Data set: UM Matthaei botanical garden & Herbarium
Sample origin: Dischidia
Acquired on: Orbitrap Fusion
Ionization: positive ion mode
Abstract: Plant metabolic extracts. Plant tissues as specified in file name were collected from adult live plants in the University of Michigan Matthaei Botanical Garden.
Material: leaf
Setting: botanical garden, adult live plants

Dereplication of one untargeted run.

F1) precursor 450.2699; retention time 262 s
mz:95.0495 ab:214
mz:109.1013 ab:195 <C8H13+>
mz:127.0754 ab:194
mz:127.1118 ab:366
mz:143.1067 ab:326
mz:147.1166 ab:162 <C11H15+>
mz:159.1165 ab:196 <C12H15+>
mz:161.0961 ab:143 <C11H13O+>
mz:177.1273 ab:137
mz:189.1634 ab:184 <C14H21+>
mz:199.1480 ab:272 <C15H19+>
mz:217.1585 ab:942 <C15H21O+>
mz:235.1690 ab:1000 <C15H23O2+>
mz:253.1796 ab:453 <C15H25O3+ (loss of C6H15NO6)>
Assignment: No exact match. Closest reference: Atractyloside A, CC(C)(OC1OC(CO)C(O)C(O)C1O)C1CCC(O)(CO)C2CC(=O)C(C)(O)C2C1 ([M+NH4]+ 466.2647), shifted by -15.9949 (-O). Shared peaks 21, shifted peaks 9. Likely C21H36O9, observed as [M+NH4]+. The scaffold is a hypothesis.

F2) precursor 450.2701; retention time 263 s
mz:95.0496 ab:193 <C6H7O+>
mz:107.0858 ab:184 <C8H11+>
mz:109.1014 ab:213 <C8H13+>
mz:119.0857 ab:177 <C9H11+>
mz:127.1119 ab:211 <C8H15O+>
mz:143.1067 ab:210 <C8H15O2+>
mz:147.1167 ab:244 <C11H15+>
mz:157.1012 ab:185 <C12H13+>
mz:159.1167 ab:211 <C12H15+>
mz:189.1636 ab:175 <C14H21+>
mz:199.1481 ab:553 <C15H19+>
mz:217.1585 ab:1000 <C15H21O+>
mz:235.1691 ab:891 <C15H23O2+>
mz:253.1797 ab:288 <C15H25O3+ (loss of C6H15NO6)>
Assignment: Likely formula C21H36O9 ([M+NH4]+, ion C21H40NO9+). Confidence 0.98.

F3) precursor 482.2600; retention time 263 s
mz:69.0342 ab:58 <C4H5O+>
mz:71.0500 ab:95 <C4H7O+>
mz:85.0294 ab:61 <C4H5O2+>
mz:87.0448 ab:90 <C4H7O2+>
mz:95.0860 ab:70 <C7H11+>
mz:97.0287 ab:158 <C5H5O2+>
mz:107.0862 ab:60 <C8H11+>
mz:115.0393 ab:385 <C5H7O3+>
mz:133.0496 ab:491 <C5H9O4+>
mz:135.1172 ab:274 <C10H15+>
mz:145.0503 ab:79 <C6H9O4+>
mz:153.1275 ab:1000 <C10H17O+>
mz:165.1281 ab:82 <C11H17O+>
mz:171.1381 ab:58 <C10H19O2+>
Assignment: Likely formula C21H36O11 ([M+NH4]+, ion C21H40NO11+). Confidence 0.95.
Ranked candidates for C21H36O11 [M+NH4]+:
- C=CC1(C)CCC(C(C)(C)OC2OC(COC3OCC(O)(CO)C3O)C(O)C(O)C2O)O1 (0.13)
- CC1(C)C2CCC(O)(COC3OC(COC4OCC(O)(CO)C4O)C(O)C(O)C3O)C1C2 (0.04)
- CC1(C)OC2(C)CCC1CC2OC1OC(COC2OCC(O)(CO)C2O)C(O)C(O)C1O (0.04)
- Linalool oxide D 3-[apiosyl-(1->6)-glucoside], C=CC1(C)CCC(OC2OC(COC3OCC(O)(CO)C3O)C(O)C(O)C2O)C(C)(C)O1 (0.04)
- other (0.75)

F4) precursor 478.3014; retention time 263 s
mz:119.0856 ab:320 <C9H11+>
mz:121.1010 ab:272 <C9H13+>
mz:131.0856 ab:212 <C10H11+>
mz:143.1069 ab:257 <C8H15O2+>
mz:147.1167 ab:291 <C11H15+>
mz:159.1171 ab:242 <C12H15+>
mz:165.1277 ab:188 <C11H17O+>
mz:167.1430 ab:494 <C11H19O+>
mz:183.1382 ab:531 <C11H19O2+>
mz:189.1638 ab:254 <C14H21+>
mz:199.1481 ab:641 <C15H19+>
mz:217.1590 ab:862 <C15H21O+>
mz:235.1691 ab:1000 <C15H23O2+>
mz:253.1794 ab:306 <C15H25O3+>
Assignment: Likely formula C23H40O9 ([M+NH4]+, ion C23H44NO9+). Confidence 0.94.

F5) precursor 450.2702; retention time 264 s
mz:107.0858 ab:152 <C8H11+>
mz:109.1015 ab:194 <C8H13+>
mz:119.0857 ab:172 <C9H11+>
mz:121.1014 ab:216 <C9H13+>
mz:127.1118 ab:221
mz:131.0857 ab:147 <C10H11+>
mz:147.1169 ab:174 <C11H15+>
mz:159.1167 ab:212 <C12H15+>
mz:161.0961 ab:150 <C11H13O+>
mz:189.1638 ab:224 <C14H21+>
mz:199.1482 ab:700 <C15H19+>
mz:217.1588 ab:846 <C15H21O+>
mz:235.1692 ab:1000 <C15H23O2+>
mz:253.1797 ab:515 <C15H25O3+ (loss of C6H15NO6)>
Assignment: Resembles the [M+NH4]+ spectrum of Atractyloside A (CC(C)(OC1OC(CO)C(O)C(O)C1O)C1CCC(O)(CO)C2CC(=O)C(C)(O)C2C1, m/z 466.2647); the precursor differs by -O. (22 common, 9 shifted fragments) So [M+NH4]+ of C21H36O9. Most simply one oxygen fewer (a deoxy form), position undetermined. The link is tentative.

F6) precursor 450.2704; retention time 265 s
mz:81.0704 ab:154 <C6H9+>
mz:107.0859 ab:138 <C8H11+>
mz:109.1015 ab:163 <C8H13+>
mz:119.0856 ab:179 <C9H11+>
mz:121.1013 ab:265 <C9H13+>
mz:133.1011 ab:184 <C10H13+>
mz:147.1167 ab:196 <C11H15+>
mz:159.1167 ab:191 <C12H15+>
mz:167.1065 ab:462
mz:189.1638 ab:174 <C14H21+>
mz:199.1479 ab:253 <C15H19+>
mz:217.1586 ab:609 <C15H21O+>
mz:235.1690 ab:1000 <C15H23O2+>
mz:253.1796 ab:631 <C15H25O3+ (loss of C6H15NO6)>
Assignment: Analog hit: Atractyloside A | CC(C)(OC1OC(CO)C(O)C(O)C1O)C1CCC(O)(CO)C2CC(=O)C(C)(O)C2C1 | [M+NH4]+ | delta -15.9949 | -O. 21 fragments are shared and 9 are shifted. Likely C21H36O9, observed as [M+NH4]+. The scaffold is a hypothesis.

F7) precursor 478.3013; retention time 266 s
mz:81.0705 ab:127 <C6H9+>
mz:107.0861 ab:135 <C8H11+>
mz:121.1015 ab:219 <C9H13+>
mz:139.1119 ab:144 <C9H15O+>
mz:147.1169 ab:205 <C11H15+>
mz:165.1275 ab:201 <C11H17O+>
mz:167.1066 ab:562 <C10H15O2+>
mz:183.1380 ab:367 <C11H19O2+>
mz:185.1172 ab:919 <C10H17O3+>
mz:217.1586 ab:376 <C15H21O+>
mz:235.1689 ab:645 <C15H23O2+>
mz:253.1798 ab:1000 <C15H25O3+>
mz:271.1902 ab:157 <C15H27O4+>
mz:437.2106 ab:158
Assignment: Likely formula C23H40O9 ([M+NH4]+, ion C23H44NO9+). Confidence 0.93.

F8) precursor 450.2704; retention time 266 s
mz:81.0704 ab:125 <C6H9+>
mz:107.0859 ab:130 <C8H11+>
mz:121.1013 ab:125 <C9H13+>
mz:133.1012 ab:103 <C10H13+>
mz:139.1117 ab:138 <C9H15O+>
mz:147.1170 ab:85 <C11H15+>
mz:159.1170 ab:96 <C12H15+>
mz:167.1067 ab:647 <C10H15O2+>
mz:185.1172 ab:1000 <C10H17O3+>
mz:199.1478 ab:115 <C15H19+>
mz:217.1587 ab:331 <C15H21O+>
mz:235.1692 ab:401 <C15H23O2+>
mz:253.1797 ab:812 <C15H25O3+ (loss of C6H15NO6)>
mz:271.1906 ab:92 <C15H27O4+ (loss of C6H13NO5)>
Assignment: Likely formula C21H36O9 ([M+NH4]+, ion C21H40NO9+). Confidence 0.99.

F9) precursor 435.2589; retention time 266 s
mz:71.0499 ab:175 <C4H7O+>
mz:85.0289 ab:147 <C4H5O2+>
mz:109.1014 ab:146 <C8H13+>
mz:111.0807 ab:783 <C7H11O+>
mz:125.0962 ab:193 <C8H13O+>
mz:127.1117 ab:299 <C8H15O+>
mz:133.1012 ab:1000 <C10H13+>
mz:143.1068 ab:246 <C8H15O2+>
mz:145.1011 ab:188 <C11H13+>
mz:159.1165 ab:168 <C12H15+>
mz:201.1637 ab:480 <C15H21+>
mz:219.1743 ab:608 <C15H23O+>
mz:237.1848 ab:624 <C15H25O2+ (loss of C6H14O7)>
mz:273.1326 ab:156 <C13H21O6+ (loss of C8H18O3)>
Assignment: Likely formula C21H38O9 ([M+H]+, ion C21H39O9+). Confidence 0.92.

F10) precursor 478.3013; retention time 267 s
mz:81.0704 ab:111 <C6H9+>
mz:121.1014 ab:173 <C9H13+>
mz:139.1117 ab:121 <C9H15O+>
mz:143.1066 ab:145 <C8H15O2+>
mz:149.0960 ab:140 <C10H13O+>
mz:165.1274 ab:122 <C11H17O+>
mz:167.1065 ab:614 <C10H15O2+>
mz:185.1171 ab:990 <C10H17O3+>
mz:199.1481 ab:116 <C15H19+>
mz:217.1586 ab:438 <C15H21O+>
mz:235.1692 ab:510 <C15H23O2+>
mz:253.1799 ab:1000 <C15H25O3+>
mz:271.1906 ab:198 <C15H27O4+>
mz:437.2132 ab:344
Assignment: Likely formula C23H40O9 ([M+NH4]+, ion C23H44NO9+). Confidence 0.94.

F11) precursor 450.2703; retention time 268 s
mz:107.0861 ab:204 <C8H11+>
mz:109.1015 ab:189 <C8H13+>
mz:133.1013 ab:267 <C10H13+>
mz:143.1066 ab:246 <C8H15O2+>
mz:147.1169 ab:222 <C11H15+>
mz:157.1011 ab:233 <C12H13+>
mz:159.1166 ab:278 <C12H15+>
mz:161.0964 ab:186 <C11H13O+>
mz:185.1171 ab:208 <C10H17O3+>
mz:189.1638 ab:219 <C14H21+>
mz:199.1480 ab:387 <C15H19+>
mz:217.1588 ab:906 <C15H21O+>
mz:235.1692 ab:1000 <C15H23O2+>
mz:253.1796 ab:437 <C15H25O3+ (loss of C6H15NO6)>
Assignment: Likely formula C21H36O9 ([M+NH4]+, ion C21H40NO9+). Confidence 0.98.

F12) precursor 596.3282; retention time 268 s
mz:85.0289 ab:238 <C4H5O2+>
mz:125.0960 ab:122 <C8H13O+>
mz:127.0391 ab:117 <C6H7O3+>
mz:127.1117 ab:135 <C8H15O+>
mz:133.1010 ab:163 <C10H13+>
mz:143.1067 ab:332 <C8H15O2+>
mz:145.0493 ab:189 <C6H9O4+>
mz:145.1013 ab:230 <C11H13+>
mz:159.1169 ab:119 <C12H15+>
mz:161.1324 ab:250 <C12H17+>
mz:167.1426 ab:135 <C11H19O+>
mz:201.1636 ab:745 <C15H21+>
mz:219.1743 ab:1000 <C15H23O+>
mz:237.1846 ab:183 <C15H25O2+>
Assignment: Likely formula C27H46O13 ([M+NH4]+, ion C27H50NO13+). Confidence 0.99.

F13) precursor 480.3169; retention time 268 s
mz:83.0500 ab:60 <C5H7O+>
mz:121.1016 ab:106 <C9H13+>
mz:127.1123 ab:83 <C8H15O+>
mz:133.1012 ab:420 <C10H13+>
mz:145.1014 ab:66 <C11H13+>
mz:147.1168 ab:81 <C11H15+>
mz:149.1327 ab:62 <C11H17+>
mz:151.1118 ab:78 <C10H15O+>
mz:153.1277 ab:75 <C10H17O+>
mz:201.1635 ab:160 <C15H21+>
mz:219.1741 ab:346 <C15H23O+>
mz:237.1847 ab:1000 <C15H25O2+>
mz:255.1958 ab:59 <C15H27O3+>
mz:439.2302 ab:191
Assignment: Likely formula C23H42O9 ([M+NH4]+, ion C23H46NO9+). Confidence 0.90.

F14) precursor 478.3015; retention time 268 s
mz:109.1017 ab:179 <C8H13+>
mz:127.1121 ab:470 <C8H15O+>
mz:149.1326 ab:188 <C11H17+>
mz:159.1017 ab:149 <C8H15O3+>
mz:159.1167 ab:147 <C12H15+>
mz:167.1431 ab:1000 <C11H19O+>
mz:185.1175 ab:144 <C10H17O3+>
mz:199.1485 ab:294 <C15H19+>
mz:217.1589 ab:531 <C15H21O+>
mz:235.1692 ab:918 <C15H23O2+>
mz:253.1797 ab:511 <C15H25O3+>
mz:271.1894 ab:241 <C15H27O4+>
mz:437.2148 ab:310
mz:478.3019 ab:177 <C23H44NO9+ (precursor)>
Assignment: Likely formula C23H40O9 ([M+NH4]+, ion C23H44NO9+). Confidence 0.94.

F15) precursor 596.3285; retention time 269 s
mz:85.0289 ab:331 <C4H5O2+>
mz:119.0854 ab:101 <C9H11+>
mz:127.0390 ab:159 <C6H7O3+>
mz:127.1120 ab:100 <C8H15O+>
mz:143.1068 ab:164 <C8H15O2+>
mz:145.0494 ab:301 <C6H9O4+>
mz:145.1012 ab:282 <C11H13+>
mz:159.1168 ab:103 <C12H15+>
mz:161.1325 ab:301 <C12H17+>
mz:163.0599 ab:126 <C6H11O5+>
mz:201.1637 ab:1000 <C15H21+>
mz:219.1743 ab:968 <C15H23O+>
mz:398.3248 ab:111 <C23H44NO4+ (loss of C4H6O9)>
mz:416.3359 ab:105 <C23H46NO5+ (loss of C4H4O8)>
Assignment: Likely formula C27H46O13 ([M+NH4]+, ion C27H50NO13+). Confidence 0.98.

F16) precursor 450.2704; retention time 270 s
mz:81.0704 ab:117 <C6H9+>
mz:119.0857 ab:72 <C9H11+>
mz:121.1013 ab:116 <C9H13+>
mz:133.1013 ab:89 <C10H13+>
mz:139.1117 ab:129 <C9H15O+>
mz:149.0961 ab:88 <C10H13O+>
mz:157.1013 ab:109 <C12H13+>
mz:167.1066 ab:611 <C10H15O2+>
mz:185.1172 ab:1000 <C10H17O3+>
mz:199.1481 ab:184 <C15H19+>
mz:217.1586 ab:226 <C15H21O+>
mz:235.1691 ab:289 <C15H23O2+>
mz:253.1798 ab:141 <C15H25O3+ (loss of C6H15NO6)>
mz:409.1831 ab:467
Assignment: Likely formula C21H36O9 ([M+NH4]+, ion C21H40NO9+). Confidence 0.99.

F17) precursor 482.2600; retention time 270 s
mz:69.0342 ab:29 <C4H5O+>
mz:71.0498 ab:34
mz:81.0704 ab:25 <C6H9+>
mz:85.0289 ab:35 <C4H5O2+>
mz:87.0445 ab:64 <C4H7O2+>
mz:93.0703 ab:29 <C7H9+>
mz:97.0288 ab:84 <C5H5O2+>
mz:107.0858 ab:17 <C8H11+>
mz:115.0392 ab:228 <C5H7O3+>
mz:133.0495 ab:235 <C5H9O4+>
mz:135.1168 ab:101 <C10H15+>
mz:145.0495 ab:27 <C6H9O4+>
mz:153.1273 ab:1000 <C10H17O+>
mz:295.1020 ab:20 <C11H19O9+ (loss of C10H21NO2)>
Assignment: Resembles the [M+NH4]+ spectrum of a known compound (CC(O)C=CC1C(C)CC(OC2OC(COC3OCC(O)(CO)C3O)C(O)C(O)C2O)CC1(C)C, m/z 524.3065); the precursor differs by -C3H6. 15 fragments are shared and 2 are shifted. Formula C21H36O11, [M+NH4]+. The link is tentative.

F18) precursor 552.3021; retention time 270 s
mz:85.0289 ab:370 <C4H5O2+>
mz:88.0762 ab:39
mz:97.0288 ab:77 <C5H5O2+>
mz:99.0807 ab:39
mz:119.0857 ab:239 <C9H11+>
mz:127.0391 ab:169 <C6H7O3+>
mz:133.1013 ab:301 <C10H13+>
mz:135.1168 ab:43 <C10H15+>
mz:145.0495 ab:448 <C6H9O4+>
mz:163.0600 ab:160 <C6H11O5+>
mz:175.1481 ab:1000 <C13H19+>
mz:193.1587 ab:296 <C13H21O+>
mz:211.1692 ab:581 <C13H23O2+>
mz:325.1129 ab:35
Assignment: Likely formula C25H42O12 ([M+NH4]+, ion C25H46NO12+). Confidence 0.99.
Ranked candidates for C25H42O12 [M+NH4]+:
- 3-hydroxy-beta-ionol 3-[glucosyl-(1->6)-glucoside], CC1=C(C=CC(C)O)C(C)(C)CC(OC2OC(COC3OC(CO)C(O)C(O)C3O)C(O)C(O)C2O)C1 (0.11)
- other (0.89)

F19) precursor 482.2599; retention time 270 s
mz:69.0341 ab:31
mz:71.0498 ab:33
mz:81.0705 ab:25
mz:85.0289 ab:32
mz:87.0445 ab:59 <C4H7O2+>
mz:93.0703 ab:30
mz:97.0288 ab:83 <C5H5O2+>
mz:107.0858 ab:17
mz:115.0392 ab:224 <C5H7O3+>
mz:133.0495 ab:232 <C5H9O4+>
mz:135.1168 ab:96 <C10H15+>
mz:145.0495 ab:28
mz:153.1273 ab:1000 <C10H17O+>
mz:295.1019 ab:22
Assignment: Likely formula C21H36O11 ([M+NH4]+, ion C21H40NO11+). Confidence 0.98.
Ranked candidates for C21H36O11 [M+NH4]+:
- C=CC1(C)CCC(C(C)(C)OC2OC(COC3OCC(O)(CO)C3O)C(O)C(O)C2O)O1 (0.13)
- CC1(C)C2CCC(O)(COC3OC(COC4OCC(O)(CO)C4O)C(O)C(O)C3O)C1C2 (0.04)
- CC1(C)OC2(C)CCC1CC2OC1OC(COC2OCC(O)(CO)C2O)C(O)C(O)C1O (0.04)
- Linalool oxide D 3-[apiosyl-(1->6)-glucoside], C=CC1(C)CCC(OC2OC(COC3OCC(O)(CO)C3O)C(O)C(O)C2O)C(C)(C)O1 (0.04)
- other (0.75)

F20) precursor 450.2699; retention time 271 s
mz:81.0705 ab:123 <C6H9+>
mz:95.0496 ab:90 <C6H7O+>
mz:107.0859 ab:98 <C8H11+>
mz:121.1015 ab:122 <C9H13+>
mz:139.1117 ab:123 <C9H15O+>
mz:143.1067 ab:108 <C8H15O2+>
mz:149.0962 ab:117 <C10H13O+>
mz:167.1067 ab:639 <C10H15O2+>
mz:167.1432 ab:115 <C11H19O+>
mz:185.1172 ab:1000 <C10H17O3+>
mz:199.1481 ab:90 <C15H19+>
mz:217.1586 ab:256 <C15H21O+>
mz:235.1691 ab:397 <C15H23O2+>
mz:253.1799 ab:184 <C15H25O3+ (loss of C6H15NO6)>
Assignment: Likely formula C21H36O9 ([M+NH4]+, ion C21H40NO9+). Confidence 1.00.

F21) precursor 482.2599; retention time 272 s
mz:69.0340 ab:31 <C4H5O+>
mz:71.0498 ab:40
mz:81.0704 ab:26 <C6H9+>
mz:85.0290 ab:37 <C4H5O2+>
mz:87.0445 ab:48 <C4H7O2+>
mz:93.0703 ab:25 <C7H9+>
mz:97.0288 ab:64 <C5H5O2+>
mz:107.0858 ab:21 <C8H11+>
mz:115.0392 ab:219 <C5H7O3+>
mz:133.0496 ab:232 <C5H9O4+>
mz:135.1169 ab:104 <C10H15+>
mz:145.0496 ab:28 <C6H9O4+>
mz:153.1274 ab:1000 <C10H17O+>
mz:277.0923 ab:18 <C11H17O8+>
Assignment: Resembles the [M+NH4]+ spectrum of a known compound (CC(O)C=CC1C(C)CC(OC2OC(COC3OCC(O)(CO)C3O)C(O)C(O)C2O)CC1(C)C, m/z 524.3065); the precursor differs by -C3H6. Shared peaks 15, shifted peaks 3. So [M+NH4]+ of C21H36O11. The formula is firmer than the structure.

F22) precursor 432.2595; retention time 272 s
mz:91.0545 ab:22
mz:105.0702 ab:19
mz:119.0856 ab:65 <C9H11+>
mz:125.0961 ab:17
mz:131.0856 ab:631 <C10H11+>
mz:133.1012 ab:92 <C10H13+>
mz:143.0855 ab:29
mz:145.1012 ab:42 <C11H13+>
mz:157.1012 ab:104 <C12H13+>
mz:159.1169 ab:20
mz:171.1167 ab:18
mz:189.1638 ab:21
mz:199.1481 ab:456 <C15H19+>
mz:217.1586 ab:1000 <C15H21O+>
Assignment: Likely formula C21H34O8 ([M+NH4]+, ion C21H38NO8+). Confidence 0.99.

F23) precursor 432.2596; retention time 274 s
mz:85.0293 ab:34 <C4H5O2+>
mz:105.0707 ab:45 <C8H9+>
mz:119.0860 ab:76 <C9H11+>
mz:131.0856 ab:509 <C10H11+>
mz:133.1011 ab:78 <C10H13+>
mz:143.0863 ab:54 <C11H11+>
mz:145.1017 ab:45 <C11H13+>
mz:157.1011 ab:165 <C12H13+>
mz:159.1167 ab:128 <C12H15+>
mz:177.1277 ab:51 <C12H17O+>
mz:189.1647 ab:40 <C14H21+>
mz:199.1482 ab:581 <C15H19+>
mz:217.1587 ab:1000 <C15H21O+>
mz:235.1695 ab:120 <C15H23O2+ (loss of C6H15NO6)>
Assignment: Level 3: related to the [M+NH4]+ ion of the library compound, CC(=O)CCC1=C(C)C(OC2OC(CO)C(O)C(O)C2O)C(O)CC1(C)C, with +C2H2 (+26.0157 Da). (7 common, 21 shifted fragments) Formula C21H34O8, [M+NH4]+. The formula is firmer than the structure.

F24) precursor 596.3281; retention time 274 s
mz:85.0289 ab:234 <C4H5O2+>
mz:95.0860 ab:106 <C7H11+>
mz:119.0858 ab:91 <C9H11+>
mz:127.0390 ab:105 <C6H7O3+>
mz:135.1169 ab:97 <C10H15+>
mz:145.0495 ab:190 <C6H9O4+>
mz:145.1012 ab:215 <C11H13+>
mz:159.1170 ab:132 <C12H15+>
mz:161.1326 ab:198 <C12H17+>
mz:163.1117 ab:142 <C11H15O+>
mz:177.1638 ab:162 <C13H21+>
mz:191.1793 ab:119 <C14H23+>
mz:201.1637 ab:707 <C15H21+>
mz:219.1743 ab:1000 <C15H23O+>
Assignment: Likely formula C27H46O13 ([M+NH4]+, ion C27H50NO13+). Confidence 0.98.

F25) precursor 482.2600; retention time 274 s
mz:69.0343 ab:22 <C4H5O+>
mz:71.0498 ab:31 <C4H7O+>
mz:73.0290 ab:26 <C3H5O2+>
mz:85.0289 ab:35 <C4H5O2+>
mz:87.0446 ab:29 <C4H7O2+>
mz:93.0704 ab:32 <C7H9+>
mz:97.0288 ab:68 <C5H5O2+>
mz:107.0861 ab:20 <C8H11+>
mz:115.0392 ab:147 <C5H7O3+>
mz:127.0390 ab:23
mz:133.0496 ab:128 <C5H9O4+>
mz:135.1169 ab:104 <C10H15+>
mz:145.0498 ab:32 <C6H9O4+>
mz:153.1274 ab:1000 <C10H17O+>
Assignment: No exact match. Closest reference: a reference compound, CC1CCC2(O1)C(C)(C)CC(OC1OC(COC3OCC(O)(CO)C3O)C(O)C(O)C1O)CC2(C)O ([M+NH4]+ 540.3015), shifted by -58.0419 (-C3H6O). (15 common, 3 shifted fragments) Ion C21H40NO11+, neutral C21H36O11. The link is tentative.

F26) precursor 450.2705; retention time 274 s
mz:95.0495 ab:131
mz:107.0859 ab:183 <C8H11+>
mz:121.1014 ab:151 <C9H13+>
mz:125.0964 ab:154
mz:133.1013 ab:585 <C10H13+>
mz:141.0909 ab:149
mz:143.1067 ab:305
mz:147.1169 ab:233 <C11H15+>
mz:159.1167 ab:238 <C12H15+>
mz:189.1638 ab:165 <C14H21+>
mz:199.1483 ab:266 <C15H19+>
mz:217.1587 ab:729 <C15H21O+>
mz:235.1691 ab:1000 <C15H23O2+>
mz:253.1797 ab:221 <C15H25O3+ (loss of C6H15NO6)>
Assignment: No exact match. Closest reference: Atractyloside A, CC(C)(OC1OC(CO)C(O)C(O)C1O)C1CCC(O)(CO)C2CC(=O)C(C)(O)C2C1 ([M+NH4]+ 466.2647), shifted by -15.9949 (-O). (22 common, 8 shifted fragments) Formula C21H36O9, [M+NH4]+. The scaffold is a hypothesis.

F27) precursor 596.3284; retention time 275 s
mz:85.0289 ab:190 <C4H5O2+>
mz:109.1014 ab:97 <C8H13+>
mz:119.0856 ab:92 <C9H11+>
mz:127.0391 ab:89 <C6H7O3+>
mz:127.1119 ab:97 <C8H15O+>
mz:145.0494 ab:199 <C6H9O4+>
mz:145.1010 ab:254 <C11H13+>
mz:159.1169 ab:127 <C12H15+>
mz:161.1326 ab:161 <C12H17+>
mz:163.1114 ab:124 <C11H15O+>
mz:177.1641 ab:101 <C13H21+>
mz:201.1638 ab:653 <C15H21+>
mz:219.1742 ab:1000 <C15H23O+>
mz:237.1850 ab:158 <C15H25O2+>
Assignment: Likely formula C27H46O13 ([M+NH4]+, ion C27H50NO13+). Confidence 0.98.

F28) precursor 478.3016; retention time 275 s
mz:133.1012 ab:151 <C10H13+>
mz:143.1069 ab:160 <C8H15O2+>
mz:147.1166 ab:86 <C11H15+>
mz:153.0910 ab:504 <C9H13O2+>
mz:159.1169 ab:94 <C12H15+>
mz:171.1017 ab:461 <C9H15O3+>
mz:179.1067 ab:165 <C11H15O2+>
mz:189.1120 ab:423 <C9H17O4+>
mz:189.1641 ab:132 <C14H21+>
mz:199.1482 ab:135 <C15H19+>
mz:217.1587 ab:795 <C15H21O+>
mz:235.1690 ab:1000 <C15H23O2+>
mz:253.1795 ab:235 <C15H25O3+>
mz:437.2160 ab:77
Assignment: Likely formula C23H40O9 ([M+NH4]+, ion C23H44NO9+). Confidence 0.93.

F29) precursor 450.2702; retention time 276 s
mz:119.0856 ab:142 <C9H11+>
mz:125.0962 ab:156 <C8H13O+>
mz:133.1013 ab:533 <C10H13+>
mz:141.0911 ab:156 <C8H13O2+>
mz:143.1067 ab:286 <C8H15O2+>
mz:147.1169 ab:210 <C11H15+>
mz:153.0913 ab:120 <C9H13O2+>
mz:159.1169 ab:267 <C12H15+>
mz:177.1275 ab:115 <C12H17O+>
mz:189.1637 ab:221 <C14H21+>
mz:199.1481 ab:361 <C15H19+>
mz:217.1587 ab:855 <C15H21O+>
mz:235.1692 ab:1000 <C15H23O2+>
mz:253.1798 ab:177 <C15H25O3+ (loss of C6H15NO6)>
Assignment: Likely formula C21H36O9 ([M+NH4]+, ion C21H40NO9+). Confidence 0.97.

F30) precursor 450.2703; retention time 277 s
mz:107.0859 ab:79 <C8H11+>
mz:119.0858 ab:81 <C9H11+>
mz:133.1012 ab:551 <C10H13+>
mz:137.0961 ab:558 <C9H13O+>
mz:147.1168 ab:235 <C11H15+>
mz:151.1118 ab:97 <C10H15O+>
mz:159.1167 ab:265 <C12H15+>
mz:175.1480 ab:74 <C13H19+>
mz:177.1273 ab:84 <C12H17O+>
mz:189.1639 ab:119 <C14H21+>
mz:199.1481 ab:219 <C15H19+>
mz:217.1586 ab:461 <C15H21O+>
mz:235.1691 ab:1000 <C15H23O2+>
mz:253.1797 ab:325 <C15H25O3+ (loss of C6H15NO6)>
Assignment: Likely formula C21H36O9 ([M+NH4]+, ion C21H40NO9+). Confidence 0.95.

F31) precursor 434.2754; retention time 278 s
mz:95.0860 ab:278 <C7H11+>
mz:107.0859 ab:234 <C8H11+>
mz:109.1017 ab:288 <C8H13+>
mz:127.1118 ab:407 <C8H15O+>
mz:133.1010 ab:354 <C10H13+>
mz:143.1067 ab:617 <C8H15O2+>
mz:145.1009 ab:445 <C11H13+>
mz:169.1223 ab:236 <C10H17O2+>
mz:191.1430 ab:569 <C13H19O+>
mz:201.1636 ab:847 <C15H21+>
mz:209.1534 ab:602 <C13H21O2+>
mz:219.1744 ab:941 <C15H23O+>
mz:227.1638 ab:1000 <C13H23O3+>
mz:434.2750 ab:874 <C21H40NO8+ (precursor)>
Assignment: Likely formula C21H36O8 ([M+NH4]+, ion C21H40NO8+). Confidence 0.98.

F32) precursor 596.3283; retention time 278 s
mz:85.0289 ab:270 <C4H5O2+>
mz:109.1016 ab:145 <C8H13+>
mz:125.0960 ab:198 <C8H13O+>
mz:133.1013 ab:306 <C10H13+>
mz:143.1066 ab:461 <C8H15O2+>
mz:145.0495 ab:233 <C6H9O4+>
mz:145.1009 ab:187 <C11H13+>
mz:147.1168 ab:141 <C11H15+>
mz:159.1164 ab:129 <C12H15+>
mz:161.1326 ab:204 <C12H17+>
mz:167.1428 ab:318 <C11H19O+>
mz:201.1637 ab:506 <C15H21+>
mz:219.1743 ab:1000 <C15H23O+>
mz:237.1850 ab:260 <C15H25O2+>
Assignment: Likely formula C27H46O13 ([M+NH4]+, ion C27H50NO13+). Confidence 0.98.

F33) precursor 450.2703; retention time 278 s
mz:119.0857 ab:116 <C9H11+>
mz:133.1012 ab:552 <C10H13+>
mz:137.0960 ab:481 <C9H13O+>
mz:147.1167 ab:197 <C11H15+>
mz:149.1325 ab:82 <C11H17+>
mz:151.1116 ab:96 <C10H15O+>
mz:159.1166 ab:225 <C12H15+>
mz:177.1273 ab:90 <C12H17O+>
mz:179.1067 ab:92 <C11H15O2+>
mz:189.1634 ab:106 <C14H21+>
mz:199.1480 ab:232 <C15H19+>
mz:217.1585 ab:481 <C15H21O+>
mz:235.1691 ab:1000 <C15H23O2+>
mz:253.1796 ab:336 <C15H25O3+ (loss of C6H15NO6)>
Assignment: Likely formula C21H36O9 ([M+NH4]+, ion C21H40NO9+). Confidence 0.96.
